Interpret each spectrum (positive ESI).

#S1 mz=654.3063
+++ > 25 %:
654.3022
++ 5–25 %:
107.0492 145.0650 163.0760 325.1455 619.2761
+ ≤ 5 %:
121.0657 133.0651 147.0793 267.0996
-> C39H44NO8+; most likely C39H40O8 as [M+NH4]+. No structure assigned. Confidence 0.91. Observed at 6.6 min.
Peaks:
  654.3022 = precursor
  619.2761 = C39H39O7+ loss of H2O + NH3
  325.1455 = C20H21O4+
  163.0760 = C10H11O2+
  147.0793 = C10H11O+
  145.0650 = C10H9O+
  133.0651 = C9H9O+
  121.0657 = C8H9O+
  107.0492 = C7H7O+

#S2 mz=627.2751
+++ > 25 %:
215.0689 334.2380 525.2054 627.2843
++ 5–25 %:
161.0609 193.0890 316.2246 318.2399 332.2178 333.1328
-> C32H44NaO11+; most likely C32H44O11 as [M+Na]+. No structure assigned. Another ion of the same compound would help confirm this. Confidence 0.91. Observed at 6.6 min.
Peaks:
  627.2843 = precursor
  161.0609 = C10H9O2+

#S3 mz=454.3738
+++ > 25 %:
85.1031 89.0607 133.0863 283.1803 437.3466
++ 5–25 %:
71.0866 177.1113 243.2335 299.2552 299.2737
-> C23H52NO7+; most likely C23H48O7 as [M+NH4]+. No structure assigned. Likely class: Organooxygen compounds. Confidence 0.97. Observed at 7.7 min.
Ranked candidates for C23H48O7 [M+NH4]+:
  CCCCCCCCCCCOCCOCCOCCOCCOCCOCCO 0.44
  not listed 0.56
Peaks:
  437.3466 = C23H49O7+ loss of NH3
  243.2335 = C15H31O2+
  177.1113 = C8H17O4+
  133.0863 = C6H13O3+
  89.0607 = C4H9O2+
  71.0866 = C5H11+

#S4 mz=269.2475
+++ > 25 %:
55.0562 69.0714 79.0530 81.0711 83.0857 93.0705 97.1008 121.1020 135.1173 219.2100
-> Ion formula C17H33O2+; adduct and structure open. Confidence 1.00. Observed at 8.0 min.
Peaks:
  219.2100 = C16H27+ loss of CH6O2
  135.1173 = C10H15+
  121.1020 = C9H13+
  97.1008 = C7H13+
  93.0705 = C7H9+
  83.0857 = C6H11+
  81.0711 = C6H9+
  79.0530 = C6H7+
  69.0714 = C5H9+

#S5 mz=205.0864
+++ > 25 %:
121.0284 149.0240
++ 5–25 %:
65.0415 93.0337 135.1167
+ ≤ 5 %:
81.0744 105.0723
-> Ion formula C12H13O3+; adduct and structure open. Likely class: Benzene and substituted derivatives. Confidence 1.00. Observed at 7.0 min.
Peaks:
  149.0240 = C8H5O3+ loss of C4H8
  121.0284 = C7H5O2+ loss of C5H8O
  93.0337 = C6H5O+

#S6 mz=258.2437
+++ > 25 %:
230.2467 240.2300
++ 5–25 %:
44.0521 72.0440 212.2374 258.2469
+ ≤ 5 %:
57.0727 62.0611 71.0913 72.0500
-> C15H32NO2+; most likely C15H31NO2 as [M+H]+. No structure assigned. Likely class: Carboxylic acids and derivatives. Confidence 0.91. Observed at 7.5 min.
Ranked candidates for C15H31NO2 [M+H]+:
  CCCCCCCCCCCCN(C=O)CCO (in silico) 0.20
  not listed 0.80
Peaks:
  230.2467 = C14H32NO+ loss of CO
  212.2374 = C14H30N+ loss of CH2O2
  72.0440 = C3H6NO+

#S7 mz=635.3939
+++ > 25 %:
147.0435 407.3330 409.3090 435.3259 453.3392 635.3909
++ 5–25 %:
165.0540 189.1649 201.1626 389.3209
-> C39H55O7+; most likely C39H54O7 as [M+H]+. No structure assigned. Likely class: Prenol lipids. Confidence 0.94. Observed at 7.0 min.
Peaks:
  635.3909 = precursor
  453.3392 = C30H45O3+
  435.3259 = C30H43O2+
  409.3090 = C28H41O2+
  407.3330 = C29H43O+
  389.3209 = C29H41+
  201.1626 = C15H21+
  189.1649 = C14H21+
  165.0540 = C9H9O3+
  147.0435 = C9H7O2+

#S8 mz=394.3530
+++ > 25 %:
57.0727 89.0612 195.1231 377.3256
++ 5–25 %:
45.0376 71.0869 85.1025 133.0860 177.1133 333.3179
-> C21H48NO5+; most likely C21H44O5 as [M+NH4]+. No structure assigned. Likely class: Organooxygen compounds. Confidence 0.93. Observed at 8.0 min.
Ranked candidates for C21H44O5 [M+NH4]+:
  2-[2-[2-(2-tridecoxyethoxy)ethoxy]ethoxy]ethanol, CCCCCCCCCCCCCOCCOCCOCCOCCO 0.30
  2-[2-[2-[2-(11-methyldodecoxy)ethoxy]ethoxy]ethoxy]ethanol, CC(C)CCCCCCCCCCOCCOCCOCCOCCO 0.05
  not listed 0.65
Peaks:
  377.3256 = C21H45O5+ loss of NH3
  195.1231 = C8H19O5+
  85.1025 = C6H13+
  71.0869 = C5H11+

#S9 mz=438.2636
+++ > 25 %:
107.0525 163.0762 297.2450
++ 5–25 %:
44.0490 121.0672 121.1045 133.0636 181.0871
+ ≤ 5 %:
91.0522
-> lysophosphatidylethanolamine; LPE 15:1; C20H40NO7P; [M+H]+. Observed at 7.4 min.
Peaks:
  297.2450 = C18H33O3+
  181.0871 = C10H13O3+
  163.0762 = C10H11O2+
  133.0636 = C9H9O+
  44.0490 = C2H6N+

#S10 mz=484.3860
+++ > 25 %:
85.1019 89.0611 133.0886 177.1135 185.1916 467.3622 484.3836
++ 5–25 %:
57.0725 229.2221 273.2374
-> Ion formula C24H54NO8+; adduct and structure open. Likely class: Organooxygen compounds. Confidence 0.99. Observed at 7.2 min.
Peaks:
  484.3836 = precursor
  467.3622 = C24H51O8+ loss of NH3
  185.1916 = C12H25O+
  177.1135 = C8H17O4+
  89.0611 = C4H9O2+
  85.1019 = C6H13+

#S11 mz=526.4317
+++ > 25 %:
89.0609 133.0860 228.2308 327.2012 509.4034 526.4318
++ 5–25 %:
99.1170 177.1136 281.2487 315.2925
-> Ion formula C27H60NO8+; adduct and structure open. Likely class: Organooxygen compounds. Confidence 0.92. Observed at 8.0 min.
Peaks:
  526.4318 = precursor
  509.4034 = C27H57O8+ loss of NH3
  327.2012 = C14H31O8+
  281.2487 = C18H33O2+
  228.2308 = C14H30NO+
  99.1170 = C7H15+

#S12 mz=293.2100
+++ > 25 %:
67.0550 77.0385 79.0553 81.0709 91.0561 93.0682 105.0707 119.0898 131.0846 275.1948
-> Ion formula C18H29O3+; adduct and structure open. Confidence 1.00. Observed at 6.9 min.
Peaks:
  131.0846 = C10H11+
  105.0707 = C8H9+
  81.0709 = C6H9+
  79.0553 = C6H7+
  77.0385 = C6H5+
  67.0550 = C5H7+

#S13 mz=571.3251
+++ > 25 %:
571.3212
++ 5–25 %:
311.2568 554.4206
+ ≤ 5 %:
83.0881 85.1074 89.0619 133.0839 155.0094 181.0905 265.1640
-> Ion formula C32H44N4NaO4+; adduct and structure open. Likely class: Carboxylic acids and derivatives. Another ion of the same compound would help confirm this. Confidence 0.96. Observed at 7.8 min.

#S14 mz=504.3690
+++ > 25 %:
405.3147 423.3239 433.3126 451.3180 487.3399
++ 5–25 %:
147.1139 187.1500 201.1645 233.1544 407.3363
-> C30H50NO5+; most likely C30H46O5 as [M+NH4]+. No structure assigned. Confidence 0.95. Observed at 6.6 min.
Peaks:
  487.3399 = C30H47O5+ loss of NH3
  451.3180 = C30H43O3+ loss of 2 H2O + NH3
  433.3126 = C30H41O2+ loss of H9NO3
  423.3239 = C29H43O2+ loss of CH7NO3
  405.3147 = C29H41O+ loss of CH9NO4
  233.1544 = C15H21O2+
  201.1645 = C15H21+
  187.1500 = C14H19+

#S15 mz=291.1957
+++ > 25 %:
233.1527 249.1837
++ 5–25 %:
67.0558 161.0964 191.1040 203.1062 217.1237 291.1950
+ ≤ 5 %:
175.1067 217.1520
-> Ion formula C18H27O3+; adduct and structure open. Confidence 1.00. Observed at 6.6 min.
Ranked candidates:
  COC(=O)CC(O)c1cc(C(C)(C)C)c(O)c(C(C)(C)C)c1 as [M+H-H2O]+ 0.08
  1-(3,5-ditert-butyl-4-hydroxyphenyl)butane-1,3-dione, CC(=O)CC(=O)c1cc(C(C)(C)C)c(O)c(C(C)(C)C)c1 as [M+H]+ 0.05
  not listed 0.87
Peaks:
  291.1950 = precursor
  249.1837 = C16H25O2+ loss of C2H2O
  233.1527 = C15H21O2+ loss of C3H6O
  217.1237 = C14H17O2+ loss of C4H10O
  203.1062 = C13H15O2+ loss of C5H12O
  161.0964 = C11H13O+
  67.0558 = C5H7+

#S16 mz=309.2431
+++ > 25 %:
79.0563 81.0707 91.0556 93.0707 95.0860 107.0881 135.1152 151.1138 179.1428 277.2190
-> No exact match. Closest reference: FA 18:3;O ([M+H]+ 295.2268), shifted by +14.0157 (+CH2). Formula C19H32O3, [M+H]+. The scaffold is a hypothesis. Observed at 7.8 min.
Peaks:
  277.2190 = C18H29O2+ loss of CH4O
  179.1428 = C12H19O+
  95.0860 = C7H11+
  93.0707 = C7H9+
  91.0556 = C7H7+
  81.0707 = C6H9+

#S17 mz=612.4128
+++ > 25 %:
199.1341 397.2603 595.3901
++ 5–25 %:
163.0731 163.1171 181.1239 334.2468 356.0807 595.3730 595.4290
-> C33H58NO9+; most likely C33H54O9 as [M+NH4]+. No structure assigned. Confidence 0.91. Observed at 8.2 min.
Ranked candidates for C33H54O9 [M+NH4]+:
  CCC1CC2CCC(O2)C(C)C(=O)OC(CC)CC2CCC(O2)C(C)C(=O)OC(CC)CC2CCC(O2)C(C)C(=O)O1 (in silico) 0.15
  not listed 0.85
Peaks:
  595.3901 = C33H55O9+ loss of NH3
  397.2603 = C22H37O6+
  199.1341 = C11H19O3+
  181.1239 = C11H17O2+

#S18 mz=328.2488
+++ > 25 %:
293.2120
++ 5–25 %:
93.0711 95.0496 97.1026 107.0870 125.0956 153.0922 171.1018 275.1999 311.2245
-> Ion formula C18H34NO4+; adduct and structure open. Confidence 0.99. Observed at 6.9 min.
Peaks:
  311.2245 = C18H31O4+ loss of NH3
  293.2120 = C18H29O3+ loss of H2O + NH3
  275.1999 = C18H27O2+ loss of 2 H2O + NH3
  171.1018 = C9H15O3+
  153.0922 = C9H13O2+
  125.0956 = C8H13O+
  107.0870 = C8H11+
  97.1026 = C7H13+
  95.0496 = C6H7O+
  93.0711 = C7H9+

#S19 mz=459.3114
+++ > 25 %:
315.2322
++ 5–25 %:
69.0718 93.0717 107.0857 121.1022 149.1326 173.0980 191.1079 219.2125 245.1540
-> C28H43O5+; most likely C28H42O5 as [M+H]+. No structure assigned. Likely class: Prenol lipids. Confidence 0.94. Observed at 8.3 min.
Ranked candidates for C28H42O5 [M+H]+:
  Chaxine B, CC(C)C(C)C=CC(C)C1CCC2C(=CC(=O)OC3(C)CCC(O)CC3=O)C(=O)CCC21C 0.41
  CC(C)C(C)C=CC(C)C1CCC2C(=CC(=O)OC3CCC(C)(O)C(=O)C3)C(=O)CCC21C 0.16
  not listed 0.43
Peaks:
  315.2322 = C21H31O2+
  245.1540 = C16H21O2+
  219.2125 = C16H27+
  191.1079 = C12H15O2+
  173.0980 = C12H13O+
  149.1326 = C11H17+
  121.1022 = C9H13+
  107.0857 = C8H11+

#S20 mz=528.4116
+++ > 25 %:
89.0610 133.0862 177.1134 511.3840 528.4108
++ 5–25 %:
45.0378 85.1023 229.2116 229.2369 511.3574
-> C26H58NO9+; most likely C26H54O9 as [M+NH4]+. No structure assigned. Likely class: Organooxygen compounds. Confidence 0.94. Observed at 7.2 min.
Ranked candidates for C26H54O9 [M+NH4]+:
  CCCCCCCCCCOCCOCCOCCOCCOCCOCCOCCOCCO 0.58
  CC(C)CCCCCCCOCCOCCOCCOCCOCCOCCOCCOCCO 0.04
  not listed 0.38
Peaks:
  528.4108 = precursor
  511.3840 = C26H55O9+ loss of NH3
  177.1134 = C8H17O4+
  133.0862 = C6H13O3+
  89.0610 = C4H9O2+
  85.1023 = C6H13+

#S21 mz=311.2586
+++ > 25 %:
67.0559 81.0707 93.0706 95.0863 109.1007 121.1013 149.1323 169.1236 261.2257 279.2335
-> Ion formula C19H35O3+; adduct and structure open. Likely class: Fatty Acyls. Confidence 1.00. Observed at 8.1 min.
Peaks:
  279.2335 = C18H31O2+ loss of CH4O
  169.1236 = C10H17O2+
  149.1323 = C11H17+
  121.1013 = C9H13+
  109.1007 = C8H13+
  95.0863 = C7H11+
  93.0706 = C7H9+
  81.0707 = C6H9+
  67.0559 = C5H7+

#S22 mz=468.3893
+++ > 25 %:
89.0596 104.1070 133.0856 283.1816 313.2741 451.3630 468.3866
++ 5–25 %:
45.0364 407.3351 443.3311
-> Ion formula C24H54NO7+; adduct and structure open. Confidence 0.91. Observed at 8.1 min.
Peaks:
  468.3866 = precursor
  451.3630 = C24H51O7+ loss of NH3
  407.3351 = C22H47O6+ loss of C2H7NO

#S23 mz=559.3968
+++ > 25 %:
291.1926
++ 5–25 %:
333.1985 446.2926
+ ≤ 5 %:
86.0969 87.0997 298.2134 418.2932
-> Ion formula C32H56NaO6+; adduct and structure open. Another ion of the same compound would help confirm this. Confidence 0.97. Observed at 6.7 min.
Peaks:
  291.1926 = C16H28NaO3+

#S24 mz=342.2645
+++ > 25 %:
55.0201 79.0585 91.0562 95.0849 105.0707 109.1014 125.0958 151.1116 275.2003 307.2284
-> Ion formula C19H36NO4+; adduct and structure open. Confidence 1.00. Observed at 7.4 min.
Peaks:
  307.2284 = C19H31O3+ loss of H2O + NH3
  275.2003 = C18H27O2+ loss of CH9NO2
  151.1116 = C10H15O+
  125.0958 = C8H13O+
  109.1014 = C8H13+
  105.0707 = C8H9+
  95.0849 = C7H11+

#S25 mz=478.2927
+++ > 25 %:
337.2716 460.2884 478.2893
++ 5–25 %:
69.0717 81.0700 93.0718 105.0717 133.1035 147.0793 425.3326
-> Lipid: LPE 18:2 (C23H44NO7P, [M+H]+). Observed at 7.9 min.
Peaks:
  478.2893 = precursor
  337.2716 = C21H37O3+
  147.0793 = C10H11O+
  81.0700 = C6H9+

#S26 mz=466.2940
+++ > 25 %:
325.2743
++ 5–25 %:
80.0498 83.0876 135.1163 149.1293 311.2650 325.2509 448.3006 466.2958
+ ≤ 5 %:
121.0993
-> [M+H]+ of LPE 17:1, C22H44NO7P (rule-based lipid annotation). Observed at 7.8 min.
Peaks:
  466.2958 = precursor
  325.2743 = C20H37O3+
  325.2509 = C16H38O4P+
  135.1163 = C10H15+
  80.0498 = C5H6N+

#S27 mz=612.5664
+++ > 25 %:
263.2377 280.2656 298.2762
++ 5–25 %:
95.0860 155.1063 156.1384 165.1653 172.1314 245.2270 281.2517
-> Ion formula C36H74N3O4+; adduct and structure open. Another ion of the same compound would help confirm this. Confidence 0.93. Observed at 7.6 min.
Peaks:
  298.2762 = C18H36NO2+
  280.2656 = C18H34NO+
  263.2377 = C18H31O+
  245.2270 = C18H29+
  165.1653 = C12H21+
  156.1384 = C9H18NO+
  155.1063 = C9H15O2+
  95.0860 = C7H11+

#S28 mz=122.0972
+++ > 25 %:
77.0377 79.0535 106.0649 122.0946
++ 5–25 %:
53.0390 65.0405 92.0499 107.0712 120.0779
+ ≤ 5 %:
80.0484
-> Formula C8H11N, ion [M+H]+. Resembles 2,4-Dimethylaniline (Cc1ccc(N)c(C)c1) but not peak for peak; possibly an isomer. The isomer N-methylbenzylamine (CNCc1ccccc1) fits about as well. Observed at 8.2 min.
Peaks:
  106.0649 = C7H8N+ loss of CH4
  79.0535 = C6H7+ loss of C2H5N
  77.0377 = C6H5+ loss of C2H7N
  53.0390 = C4H5+ loss of C4H7N

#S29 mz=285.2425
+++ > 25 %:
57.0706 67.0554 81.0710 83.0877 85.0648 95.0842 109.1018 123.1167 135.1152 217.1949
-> Ion formula C17H33O3+; adduct and structure open. Confidence 1.00. Observed at 7.7 min.
Peaks:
  217.1949 = C16H25+ loss of CH8O3
  123.1167 = C9H15+
  109.1018 = C8H13+
  85.0648 = C5H9O+
  81.0710 = C6H9+
  67.0554 = C5H7+
  57.0706 = C4H9+

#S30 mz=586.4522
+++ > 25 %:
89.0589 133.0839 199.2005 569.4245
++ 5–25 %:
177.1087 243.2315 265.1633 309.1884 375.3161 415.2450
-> C29H64NO10+; most likely C29H60O10 as [M+NH4]+. No structure assigned. Confidence 0.92. Observed at 7.6 min.
Ranked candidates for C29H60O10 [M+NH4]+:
  CCCCCCCCCCCOCCOCCOCCOCCOCCOCCOCCOCCOCCO 0.49
  not listed 0.51
Peaks:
  569.4245 = C29H61O10+ loss of NH3
  265.1633 = C12H25O6+
  243.2315 = C15H31O2+
  89.0589 = C4H9O2+

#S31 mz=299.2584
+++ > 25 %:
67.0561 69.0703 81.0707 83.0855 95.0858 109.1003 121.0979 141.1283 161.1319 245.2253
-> Ion formula C18H35O3+; adduct and structure open. Likely class: Fatty Acyls. Confidence 1.00. Observed at 8.0 min.
Peaks:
  245.2253 = C18H29+ loss of 3 H2O
  161.1319 = C12H17+
  141.1283 = C9H17O+
  109.1003 = C8H13+
  95.0858 = C7H11+
  83.0855 = C6H11+
  81.0707 = C6H9+
  69.0703 = C5H9+

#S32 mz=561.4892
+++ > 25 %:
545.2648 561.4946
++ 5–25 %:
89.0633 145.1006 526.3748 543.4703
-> Not annotated. Observed at 7.7 min.

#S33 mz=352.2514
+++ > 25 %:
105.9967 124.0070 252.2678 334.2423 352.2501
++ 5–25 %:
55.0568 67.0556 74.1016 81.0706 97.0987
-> C17H38NO4S+; most likely C17H37NO4S as [M+H]+. No structure assigned. Likely class: Organic sulfonic acids and derivatives. Confidence 0.96. Observed at 7.5 min.
Ranked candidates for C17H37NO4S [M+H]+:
  Capnine, CC(C)CCCCCCCCCCCC(O)C(N)CS(=O)(=O)O 0.30
  CCCCCCCCCCCCCCC(O)C(N)CS(=O)(=O)O (in silico) 0.08
  not listed 0.62
Peaks:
  352.2501 = precursor
  334.2423 = C17H36NO3S+ loss of H2O
  252.2678 = C17H34N+ loss of H4O4S
  124.0070 = C2H6NO3S+
  105.9967 = C2H4NO2S+
  81.0706 = C6H9+
  67.0556 = C5H7+

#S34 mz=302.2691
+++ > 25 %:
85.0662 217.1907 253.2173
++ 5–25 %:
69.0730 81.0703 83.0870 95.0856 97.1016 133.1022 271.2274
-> C17H36NO3+; most likely C17H32O3 as [M+NH4]+. No structure assigned. Likely class: Fatty Acyls. Confidence 0.95. Observed at 7.7 min.
Ranked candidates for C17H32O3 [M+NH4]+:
  methyl 12-oxohexadecanoate, CCCCC(=O)CCCCCCCCCCC(=O)OC 0.27
  not listed 0.73
Peaks:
  271.2274 = C16H31O3+ loss of CH5N
  253.2173 = C16H29O2+ loss of CH7NO
  133.1022 = C10H13+
  97.1016 = C7H13+
  95.0856 = C7H11+
  85.0662 = C5H9O+
  83.0870 = C6H11+
  81.0703 = C6H9+

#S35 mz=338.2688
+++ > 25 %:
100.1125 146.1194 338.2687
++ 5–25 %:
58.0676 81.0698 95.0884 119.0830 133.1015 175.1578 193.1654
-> Ion formula C20H36NO3+; adduct and structure open. Another ion of the same compound would help confirm this. Confidence 0.95. Observed at 7.4 min.
Peaks:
  338.2687 = precursor
  133.1015 = C10H13+
  100.1125 = C6H14N+
  81.0698 = C6H9+

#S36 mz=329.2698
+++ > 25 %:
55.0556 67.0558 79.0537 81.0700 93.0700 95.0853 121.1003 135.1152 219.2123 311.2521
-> Lipid MG 16:1 (C19H36O4, [M+H]+); chains and positions are not fixed. Confidence 0.96. Observed at 8.2 min.
Peaks:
  219.2123 = C16H27+
  121.1003 = C9H13+
  95.0853 = C7H11+
  93.0700 = C7H9+
  81.0700 = C6H9+
  79.0537 = C6H7+
  67.0558 = C5H7+
  55.0556 = C4H7+

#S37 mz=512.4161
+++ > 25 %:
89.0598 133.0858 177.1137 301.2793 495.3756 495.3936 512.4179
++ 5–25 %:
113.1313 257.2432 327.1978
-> Ion formula C26H58NO8+; adduct and structure open. Likely class: Organooxygen compounds. Confidence 0.99. Observed at 8.0 min.
Peaks:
  512.4179 = precursor
  495.3936 = C26H55O8+ loss of NH3
  177.1137 = C8H17O4+
  133.0858 = C6H13O3+
  113.1313 = C8H17+
  89.0598 = C4H9O2+

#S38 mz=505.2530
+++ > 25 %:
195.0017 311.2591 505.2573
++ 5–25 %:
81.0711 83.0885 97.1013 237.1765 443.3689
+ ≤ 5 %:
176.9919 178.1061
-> C22H43NaO9P+; most likely C22H43O9P as [M+Na]+. No structure assigned. Confidence 0.97. Observed at 7.7 min.
Peaks:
  505.2573 = precursor
  195.0017 = C3H9NaO6P+
  176.9919 = C3H7NaO5P+
  97.1013 = C7H13+
  81.0711 = C6H9+

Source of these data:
Source given for the study: unidentified soil organisms
Mass spectrometer: TripleTOF 5600
Material: soil
Method: positive mode, TripleTOF 5600
Title: Nitrogen deposition soil samples
